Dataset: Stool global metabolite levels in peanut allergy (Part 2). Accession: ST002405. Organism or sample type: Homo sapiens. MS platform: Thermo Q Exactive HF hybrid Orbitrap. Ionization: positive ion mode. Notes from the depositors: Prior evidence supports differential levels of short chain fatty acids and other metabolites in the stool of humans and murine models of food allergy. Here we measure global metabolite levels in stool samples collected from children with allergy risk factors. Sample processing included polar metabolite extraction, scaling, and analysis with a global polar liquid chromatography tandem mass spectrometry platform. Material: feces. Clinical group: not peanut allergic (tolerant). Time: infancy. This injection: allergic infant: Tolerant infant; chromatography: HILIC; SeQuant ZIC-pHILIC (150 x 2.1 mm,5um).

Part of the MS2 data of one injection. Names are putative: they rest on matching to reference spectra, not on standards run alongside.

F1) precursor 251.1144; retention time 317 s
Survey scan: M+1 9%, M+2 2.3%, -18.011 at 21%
[70.0659,15] = C4H8N+
[81.0454,10] = C4H5N2+
[108.0559,8] = C5H6N3+
[125.0709,7] = C6H9N2O+
[136.0506,20] = C6H6N3O+
[150.1030,4] = C8H12N3+
[205.1087,35] = C10H13N4O+
[233.1036,100] = C11H13N4O2+
[251.1141,91] = C11H15N4O3+ precursor
-> Ion C11H15N4O3+, likely [M+H]+ of C11H14N4O3; structure open. Likely class: Carboxylic acids and derivatives.

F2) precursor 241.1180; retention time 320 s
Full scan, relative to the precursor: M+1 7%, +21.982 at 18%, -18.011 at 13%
[70.0659,55] = C4H8N+
[98.0608,15] = C5H8NO+
[108.0817,8] = C7H10N+
[134.0609,9] = C8H8NO+
[136.0762,5] = C8H10NO+
[164.0707,87] = C9H10NO2+
[181.0976,9] = C9H13N2O2+
[195.1129,36] = C10H15N2O2+
[198.0761,23] = C9H12NO4+
[198.1201,9]
[223.1079,100] = C11H15N2O3+
[241.1182,82] = C11H17N2O4+ precursor
-> Ion C11H17N2O4+, likely [M+H]+ of C11H16N2O4; structure open. Likely class: Carboxylic acids and derivatives.
Structure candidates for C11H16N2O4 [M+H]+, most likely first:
Matsudipeptide A, CC1OOC(C)N2C(=O)C3CCCN3C(=O)C12, p=13%
O=C(O)CCCC1NC(=O)C2CCCN2C1=O (in silico), p=9%
O=C1C2CCCN2C(=O)C2(O)CCCC(O)N12 (in silico), p=4%
other, p=74%

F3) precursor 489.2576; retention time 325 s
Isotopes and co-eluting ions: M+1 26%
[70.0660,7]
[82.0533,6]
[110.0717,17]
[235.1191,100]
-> No confident match or formula.

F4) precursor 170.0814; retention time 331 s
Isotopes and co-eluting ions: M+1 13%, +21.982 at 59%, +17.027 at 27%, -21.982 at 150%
[81.0340,10] = C5H5O+
[82.0659,6] = C5H8N+
[111.0441,8]
[124.0755,13] = C7H10NO+
[126.0551,10]
[128.0707,24]
[134.0601,44] = C8H8NO+
[142.0867,5]
[152.0707,100] = C8H10NO2+
[170.0812,92] = C8H12NO3+ precursor
-> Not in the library, but it fragments like Ginkgotoxin (COCc1c(CO)cnc(C)c1O) offset by -14.0157 = -CH2. Likely C8H11NO3, observed as [M+H]+. The scaffold is a hypothesis.

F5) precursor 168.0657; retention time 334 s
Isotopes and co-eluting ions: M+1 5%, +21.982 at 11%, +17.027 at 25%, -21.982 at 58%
[67.0551,8] = C5H7+
[94.0657,15] = C6H8N+
[122.0604,9] = C7H8NO+
[150.0551,100] = C8H8NO2+
[168.0656,35] = C8H10NO3+ precursor
-> Ion C8H10NO3+, likely [M+H]+ of C8H9NO3; structure open. Likely class: Pyridines and derivatives.
Structure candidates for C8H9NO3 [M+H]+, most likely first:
Pyridoxal, Cc1ncc(CO)c(C=O)c1O, p=15%
other, p=85%

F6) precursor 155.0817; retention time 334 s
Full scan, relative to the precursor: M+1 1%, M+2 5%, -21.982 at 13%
[95.0610,73] = C5H7N2+
[109.0764,12] = C6H9N2+
[113.0712,8] = C5H9N2O+
[137.0711,100] = C7H9N2O+
[155.0816,73] = C7H11N2O2+ precursor
-> Ion C7H11N2O2+, likely [M+H]+ of C7H10N2O2; structure open.
Structure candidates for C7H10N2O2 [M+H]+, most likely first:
3-(1-methylimidazol-4-yl)propanoic acid, Cn1cnc(CCC(=O)O)c1, p=23%
other, p=77%

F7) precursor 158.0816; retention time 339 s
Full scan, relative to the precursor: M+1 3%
[69.0342,13] = C4H5O+
[70.0659,6] = C4H8N+
[81.0342,10] = C5H5O+
[84.0814,12] = C5H10N+
[98.0606,20] = C5H8NO+
[112.0760,100] = C6H10NO+
[140.0706,29] = C7H10NO2+
[158.0816,29] = C7H12NO3+ precursor
-> Ion C7H12NO3+, likely [M+H]+ of C7H11NO3; structure open.
Structure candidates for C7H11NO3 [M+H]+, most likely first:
N-acetylproline, CC(=O)N1CCCC1C(=O)O, p=16%
1-(2-oxoethyl)pyrrolidine-2-carboxylic acid, O=CCN1CCCC1C(=O)O, p=7%
other, p=77%

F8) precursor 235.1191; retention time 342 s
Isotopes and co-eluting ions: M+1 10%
[70.0659,10] = C4H8N+
[81.0455,3] = C4H5N2+
[82.0532,7]
[83.0611,4] = C4H7N2+
[86.0971,11]
[93.0452,4] = C5H5N2+
[110.0717,21] = C5H8N3+
[154.0731,1]
[162.1030,2] = C9H12N3+
[166.0607,2] = C7H8N3O2+
[207.1241,2] = C10H15N4O+
[217.1086,1] = C11H13N4O+
[235.1191,100] = C11H15N4O2+ precursor
-> Cyclo(his-pro), C11H14N4O2, [M+H]+, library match (level 2). SMILES O=C1NC(Cc2cnc[nH]2)C(=O)N2CCCC12

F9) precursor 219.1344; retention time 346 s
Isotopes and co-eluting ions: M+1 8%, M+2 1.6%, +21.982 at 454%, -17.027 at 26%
[60.0453,98] = C2H6NO+
[72.0816,40] = C4H10N+
[77.8733,4]
[77.9440,5]
[85.0716,5]
[86.0971,100] = C5H12N+
[107.8806,6]
[132.1020,96] = C6H14NO2+
[159.0668,5]
[173.1287,75] = C8H17N2O2+
[201.1232,23] = C9H17N2O3+
[209.9772,7]
[219.1346,58] = C9H19N2O4+ precursor
-> Serylleucine, C9H18N2O4, [M+H]+, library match (level 2). SMILES OCC(N)C(=O)NC(CC(C)C)C(=O)O The isomer Ser-Ile (CCC(C)C(NC(=O)C(N)CO)C(=O)O) fits about as well.

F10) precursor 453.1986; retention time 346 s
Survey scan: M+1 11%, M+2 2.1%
[70.0660,35] = C4H8N+
[84.0451,13] = C4H6NO+
[125.0713,5] = C6H9N2O+
[181.0975,10] = C9H13N2O2+
[209.0923,50] = C10H13N2O3+
[227.1028,100] = C10H15N2O4+
-> Composition C20H29N4O8+; not identified further.

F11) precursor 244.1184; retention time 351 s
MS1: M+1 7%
[134.0602,44] = C8H8NO+
[152.0708,100] = C8H10NO2+
[244.1182,45] = C11H18NO5+ precursor
-> Composition C11H18NO5+; not identified further. Likely class: Pyridines and derivatives.

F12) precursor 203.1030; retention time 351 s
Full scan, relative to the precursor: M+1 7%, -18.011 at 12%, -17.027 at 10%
[72.0817,4] = C4H10N+
[86.0607,68] = C4H8NO+
[86.0971,18] = C5H12N+
[90.0557,49] = C3H8NO2+
[114.0553,100] = C5H8NO2+
[132.1023,27] = C6H14NO2+
[185.0935,5]
[203.1060,6]
-> Ion C8H15N2O4+, likely [M+H]+ of C8H14N2O4; structure open. Likely class: Carboxylic acids and derivatives.
Structure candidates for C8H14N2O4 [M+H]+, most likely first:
2-[[(2S)-2-acetamidopropanoyl]amino]propanoic acid, CC(=O)NC(C)C(=O)NC(C)C(=O)O, p=51%
other, p=49%

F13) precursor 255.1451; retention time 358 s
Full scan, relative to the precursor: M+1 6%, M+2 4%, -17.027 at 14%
[70.0659,22] = C4H8N+
[98.0605,9] = C5H8NO+
[125.0713,7] = C6H9N2O+
[195.1129,28] = C10H15N2O2+
[238.1187,100] = C11H16N3O3+
-> Ion C11H19N4O3+, likely [M+H]+ of C11H18N4O3; structure open.
Structure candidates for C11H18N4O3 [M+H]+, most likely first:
NC(=O)NCCCC1NC(=O)C2CCCN2C1=O (in silico), p=20%
other, p=80%

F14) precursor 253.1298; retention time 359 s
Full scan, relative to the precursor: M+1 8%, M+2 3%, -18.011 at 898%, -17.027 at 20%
[68.0503,7] = C4H6N+
[70.0659,8] = C4H8N+
[123.0555,16] = C6H7N2O+
[151.0502,15] = C7H7N2O2+
[165.1025,4] = C9H13N2O+
[193.0974,31] = C10H13N2O2+
[208.1079,8] = C10H14N3O2+
[236.1031,100] = C11H14N3O3+
-> Composition C11H17N4O3+; not identified further. This ion alone may not settle the call.

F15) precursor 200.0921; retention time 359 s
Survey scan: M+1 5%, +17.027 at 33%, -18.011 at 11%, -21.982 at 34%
[126.0552,100] = C6H8NO2+
[182.0809,8] = C9H12NO3+
[200.0918,47] = C9H14NO4+ precursor
-> Ion C9H14NO4+, likely [M+H]+ of C9H13NO4; structure open.

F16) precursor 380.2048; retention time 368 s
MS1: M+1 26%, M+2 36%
[57.0343,2] = C3H5O+
[60.0816,6] = C3H10N+
[85.0291,42] = C4H5O2+
[91.0549,3] = C7H7+
[107.0495,4] = C7H7O+
[117.0702,16] = C9H9+
[144.1020,2] = C7H14NO2+
[145.1013,6] = C11H13+
[173.0964,3] = C12H13O+
[180.1019,3] = C10H14NO2+
[191.1064,6] = C12H15O2+
[275.1277,39] = C16H19O4+
[303.1703,4]
[380.2067,100] = C20H30NO6+ precursor
-> Ion C20H30NO6+, likely [M+H]+ of C20H29NO6; structure open. Likely class: Fatty Acyls.
Structure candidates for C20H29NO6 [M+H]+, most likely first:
CC(Cc1ccc(C(C)C(=O)O)cc1)C(=O)OC(CC(=O)[O-])C[N+](C)(C)C (in silico), p=18%
other, p=82%

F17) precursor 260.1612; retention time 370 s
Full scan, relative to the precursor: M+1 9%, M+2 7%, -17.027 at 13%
[56.0505,10] = C3H6N+
[83.0610,21] = C4H7N2+
[84.0450,62] = C4H6NO+
[86.0971,72] = C5H12N+
[130.0500,16] = C5H8NO3+
[132.1020,23] = C6H14NO2+
[143.1179,25] = C7H15N2O+
[147.0763,79] = C5H11N2O3+
[171.1132,14] = C8H15N2O2+
[197.1286,45] = C10H17N2O2+
[225.1140,12]
[242.1498,100] = C11H20N3O3+
[243.1342,57] = C11H19N2O4+
[260.1609,53] = C11H22N3O4+ precursor
-> Ion C11H22N3O4+, likely [M+H]+ of C11H21N3O4; structure open. Likely class: Carboxylic acids and derivatives.
Structure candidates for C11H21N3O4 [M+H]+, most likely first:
Gln-Ile, CCC(C)C(NC(=O)C(N)CCC(N)=O)C(=O)O, p=13%
Gln-Leu, CC(C)CC(NC(=O)C(N)CCC(N)=O)C(=O)O, p=4%
other, p=83%

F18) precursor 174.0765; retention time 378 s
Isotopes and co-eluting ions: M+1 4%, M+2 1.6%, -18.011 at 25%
[55.0189,6] = C3H3O+
[60.0451,13] = C2H6NO+
[74.0607,11] = C3H8NO+
[96.0452,6] = C5H6NO+
[97.0291,8] = C5H5O2+
[101.0244,5] = C4H5O3+
[114.0553,100] = C5H8NO2+
[128.0712,7] = C6H10NO2+
[129.0740,5]
[138.0554,6] = C7H8NO2+
[156.0654,46] = C7H10NO3+
[156.1022,6]
[174.0761,26] = C7H12NO4+ precursor
-> Composition C7H12NO4+; not identified further.
Structure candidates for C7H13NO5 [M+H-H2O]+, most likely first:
N-[(2S,3S,4R)-1,2,4-trihydroxy-5-oxopentan-3-yl]acetamide, CC(=O)NC(C(O)C=O)C(O)CO, p=24%
other, p=76%

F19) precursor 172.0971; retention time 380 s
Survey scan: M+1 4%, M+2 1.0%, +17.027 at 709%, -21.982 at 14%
[82.0656,5] = C5H8N+
[83.0736,9]
[84.0815,11] = C5H10N+
[126.0915,100] = C7H12NO+
[154.0863,13] = C8H12NO2+
[172.0967,72] = C8H14NO3+ precursor
-> Ion C8H14NO3+, likely [M+H]+ of C8H13NO3; structure open.

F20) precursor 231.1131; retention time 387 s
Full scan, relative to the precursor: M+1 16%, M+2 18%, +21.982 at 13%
[74.0244,6] = C2H4NO2+
[84.0816,21]
[130.0653,22] = C9H8N+ indolylmethyl (quinolinium)
[143.0730,31] = C10H9N+•
[144.0814,7] = C10H10N+
[146.0604,6] = C9H8NO+
[156.0810,6] = C11H10N+
[158.0966,100] = C11H12N+
[168.0812,15] = C12H10N+
[168.1384,13]
[188.0709,32] = C11H10NO2+
[213.0758,9]
[214.0863,45] = C13H12NO2+
[231.1122,36] = C13H15N2O2+ precursor
-> Putatively Tetrahydroharman-3-carboxylic acid (C13H14N2O2, [M+H]+): CC1NC(C(=O)O)Cc2c1[nH]c1ccccc21. (Alkaloids and derivatives / Harmala alkaloids)

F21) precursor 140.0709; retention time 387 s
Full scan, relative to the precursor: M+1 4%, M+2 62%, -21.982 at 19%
[53.0393,5] = C4H5+
[81.0342,100] = C5H5O+
[81.9688,4]
[98.0605,5] = C5H8NO+
[140.0707,6] = C7H10NO2+ precursor
-> Composition C7H10NO2+; not identified further.

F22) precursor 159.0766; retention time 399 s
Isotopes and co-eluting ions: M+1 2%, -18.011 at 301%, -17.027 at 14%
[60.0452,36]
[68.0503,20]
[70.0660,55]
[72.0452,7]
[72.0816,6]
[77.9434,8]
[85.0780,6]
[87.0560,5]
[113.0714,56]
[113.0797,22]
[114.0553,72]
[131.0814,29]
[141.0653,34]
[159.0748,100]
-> No annotation.

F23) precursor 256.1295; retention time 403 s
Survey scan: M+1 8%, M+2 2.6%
[68.0503,7] = C4H6N+
[70.0659,42] = C4H8N+
[84.0450,6] = C4H6NO+
[110.0606,3] = C6H8NO+
[110.0713,5] = C5H8N3+
[111.0749,3]
[111.0924,3] = C6H11N2+
[114.0556,3] = C5H8NO2+
[130.0505,3] = C5H8NO3+
[142.0504,4] = C6H8NO3+
[159.0763,16] = C6H11N2O3+
[211.1082,5] = C10H15N2O3+
[239.1024,4] = C11H15N2O4+
[256.1291,100] = C11H18N3O4+ precursor
-> Ion C11H18N3O4+, likely [M+CH3CN+H]+ of C9H14N2O4; structure open. This ion alone may not settle the call.

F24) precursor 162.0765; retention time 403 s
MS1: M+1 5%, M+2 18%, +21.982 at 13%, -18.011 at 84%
[56.0503,21] = C3H6N+
[57.0344,5] = C3H5O+
[60.0453,24] = C2H6NO+
[74.0607,44] = C3H8NO+
[77.9407,5]
[84.0450,77] = C4H6NO+
[88.0401,10] = C3H6NO2+
[102.0555,41] = C4H8NO2+
[103.0394,24] = C4H7O3+
[106.0502,46] = C3H8NO3+
[116.0709,100] = C5H10NO2+
[120.0658,88] = C4H10NO3+
[144.0655,64] = C6H10NO3+
[162.0770,25] = C6H12NO4+ precursor
-> Ion C6H12NO4+, likely [M+H]+ of C6H11NO4; structure open. Likely class: Carboxylic acids and derivatives.
Structure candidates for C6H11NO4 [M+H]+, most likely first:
Glutamic acid gamma methyl ester, COC(=O)CCC(N)C(=O)O, p=7%
N-acetyl-threonine, CC(=O)NC(C(=O)O)C(C)O, p=5%
O-acetyl-threonine, CC(=O)OC(C)C(N)C(=O)O, p=5%
other, p=83%

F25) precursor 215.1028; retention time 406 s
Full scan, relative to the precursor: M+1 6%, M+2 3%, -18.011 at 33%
[55.0551,7] = C4H7+
[70.0659,100] = C4H8N+
[72.0815,49] = C4H10N+
[107.0608,4] = C6H7N2+
[116.0709,91] = C5H10NO2+
[133.0761,6] = C8H9N2+
[137.0710,7] = C7H9N2O+
[161.0713,6] = C9H9N2O+
[179.0818,17] = C9H11N2O2+
[197.0925,30] = C9H13N2O3+
[215.1029,88] = C9H15N2O4+ precursor
-> Ion C9H15N2O4+, likely [M+H]+ of C9H14N2O4; structure open.

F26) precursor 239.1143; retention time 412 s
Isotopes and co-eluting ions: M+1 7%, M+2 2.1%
[81.0454,4] = C4H5N2+
[82.0533,9]
[83.0611,4] = C4H7N2+
[93.0455,2] = C5H5N2+
[95.0611,5] = C5H7N2+
[110.0717,18] = C5H8N3+
[122.0713,9] = C6H8N3+
[166.0617,3] = C7H8N3O2+
[167.0928,10] = C7H11N4O+
[178.0615,3] = C8H8N3O2+
[193.1091,3] = C9H13N4O+
[195.0879,40] = C8H11N4O2+
[221.1040,9] = C10H13N4O2+
[239.1142,100] = C10H15N4O3+ precursor
-> Ion C10H15N4O3+, likely [M+H]+ of C10H14N4O3; structure open.
Structure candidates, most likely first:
CC(O)C1NC(=O)C(Cc2cnc[nH]2)NC1=O as [M+H]+ (in silico), p=13%
Thr-His, CC(O)C(N)C(=O)NC(Cc1cnc[nH]1)C(=O)O as [M+H-H2O]+, p=10%
other, p=77%

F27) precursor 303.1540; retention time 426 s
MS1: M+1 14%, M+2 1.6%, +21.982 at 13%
[56.0503,9] = C3H6N+
[98.0606,12] = C5H8NO+
[102.0555,6] = C4H8NO2+
[144.0656,100] = C6H10NO3+
[303.1548,21] = C13H23N2O6+ precursor
-> Ion C13H23N2O6+, likely [M+H]+ of C13H22N2O6; structure open. Likely class: Carboxylic acids and derivatives.

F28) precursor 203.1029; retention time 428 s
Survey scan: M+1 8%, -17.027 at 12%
[56.0504,52] = C3H6N+
[58.0659,31] = C3H8N+
[72.0453,19] = C3H6NO+
[74.0609,21] = C3H8NO+
[84.0451,93] = C4H6NO+
[90.0560,12] = C3H8NO2+
[100.0766,14] = C5H10NO+
[102.0555,70] = C4H8NO2+
[114.0554,100] = C5H8NO2+
[126.0555,15] = C6H8NO2+
[130.0502,7] = C5H8NO3+
[159.0769,54] = C6H11N2O3+
[185.0926,27] = C8H13N2O3+
[203.1025,48] = C8H15N2O4+ precursor
-> Composition C8H15N2O4+; not identified further. Likely class: Carboxylic acids and derivatives.

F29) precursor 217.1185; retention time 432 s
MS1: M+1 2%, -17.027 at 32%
[56.0504,13] = C3H6N+
[70.0659,47] = C4H8N+
[74.0609,39] = C3H8NO+
[84.0816,11] = C5H10N+
[109.0766,35] = C6H9N2+
[111.0816,11]
[116.0709,97] = C5H10NO2+
[129.1050,59]
[154.1227,11]
[171.1481,14]
[176.1133,28]
[199.0602,8]
[199.1080,71] = C9H15N2O3+
[217.1186,100] = C9H17N2O4+ precursor
-> Ion C9H17N2O4+, likely [M+H]+ of C9H16N2O4; structure open. Likely class: Carboxylic acids and derivatives.

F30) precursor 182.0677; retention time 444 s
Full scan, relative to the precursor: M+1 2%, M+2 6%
[68.0253,1]
[69.0455,1] = C3H5N2+
[97.0276,1]
[112.0510,2] = C4H6N3O+
[136.0218,2]
[137.0458,1] = C5H5N4O+
[140.0457,1] = C5H6N3O2+
[141.0664,2]
[143.0322,2]
[164.0343,2]
[164.0707,1]
[165.0408,2] = C6H5N4O2+
[167.0437,13] = C5H5N5O2+•
[182.0673,100] = C6H8N5O2+ precursor
-> Ion C6H8N5O2+, likely [M+H]+ of C6H7N5O2; structure open. Likely class: Imidazopyrimidines.
Structure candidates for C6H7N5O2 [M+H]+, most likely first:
2-imino-7-methyl-3H-purine-6,8-diol, Cn1c(=O)[nH]c2[nH]c(N)nc(=O)c21, p=8%
2-amino-8-methoxy-1,7-dihydropurin-6-one, COc1nc2nc(N)[nH]c(=O)c2[nH]1, p=6%
2-amino-6-methoxy-7,9-dihydropurin-8-one, COc1nc(N)nc2[nH]c(=O)[nH]c12, p=3%
other, p=83%

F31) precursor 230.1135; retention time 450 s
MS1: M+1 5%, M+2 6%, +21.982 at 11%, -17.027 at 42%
[74.0607,15] = C3H8NO+
[84.0450,30] = C4H6NO+
[111.0557,6] = C5H7N2O+
[140.0706,11] = C7H10NO2+
[167.0818,7] = C8H11N2O2+
[169.0605,21] = C7H9N2O3+
[185.0925,6] = C8H13N2O3+
[195.0768,24] = C9H11N2O3+
[213.0871,100] = C9H13N2O4+
[230.1131,16] = C9H16N3O4+ precursor
-> Composition C9H16N3O4+; not identified further.

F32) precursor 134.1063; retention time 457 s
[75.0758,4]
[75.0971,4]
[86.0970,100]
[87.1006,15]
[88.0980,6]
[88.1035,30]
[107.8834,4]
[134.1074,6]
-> No annotation.

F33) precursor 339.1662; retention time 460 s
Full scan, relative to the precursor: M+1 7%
[107.0608,9] = C6H7N2+
[134.0714,77] = C7H8N3+
[180.0768,100] = C8H10N3O2+
[339.1663,95] = C15H23N4O5+ precursor
-> Best ion formula, uncertain: C15H23N4O5+.
